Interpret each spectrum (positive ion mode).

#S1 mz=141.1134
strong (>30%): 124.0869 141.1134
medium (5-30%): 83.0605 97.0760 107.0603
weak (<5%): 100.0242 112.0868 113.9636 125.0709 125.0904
Ion C6H13N4+, likely [M+H]+ of C6H12N4; structure open. Estimated probability 0.87. Observed at 0.2 min.
Ranked candidates for C6H12N4 [M+H]+: cyclohexa-1,3-diene-1,2,4,5-tetramine, NC1=CC(N)=C(N)CC1N, p=0.13; none of these, p=0.87
Annotated peaks: m/z 83.0605 C4H7N2+; m/z 97.0760 C5H9N2+; m/z 124.0869 C6H10N3+; m/z 141.1134 C6H13N4+ precursor

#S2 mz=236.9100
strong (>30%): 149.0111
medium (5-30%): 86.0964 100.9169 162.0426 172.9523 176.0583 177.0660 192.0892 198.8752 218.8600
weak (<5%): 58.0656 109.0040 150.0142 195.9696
No confident match or formula. Observed at 0.2 min.

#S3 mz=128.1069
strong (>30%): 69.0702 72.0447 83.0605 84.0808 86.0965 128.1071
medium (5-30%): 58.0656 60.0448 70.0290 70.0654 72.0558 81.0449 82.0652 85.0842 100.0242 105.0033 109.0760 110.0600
Composition C7H14NO+; not identified further. Estimated probability 0.97. Observed at 0.3 min.
Annotated peaks: m/z 58.0656 C3H8N+; m/z 60.0448 C2H6NO+; m/z 69.0702 C5H9+; m/z 70.0290 C3H4NO+; m/z 70.0654 C4H8N+; m/z 72.0447 C3H6NO+; m/z 82.0652 C5H8N+; m/z 84.0808 C5H10N+; m/z 86.0965 C5H12N+; m/z 128.1071 C7H14NO+ precursor

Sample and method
Source: Homo sapiens
Instrument: Q Exactive
Preparation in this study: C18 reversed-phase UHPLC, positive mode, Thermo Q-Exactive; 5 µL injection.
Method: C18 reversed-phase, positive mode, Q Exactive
Time: 19:00
Study: SEED - - part 1 Jan 2018
Repository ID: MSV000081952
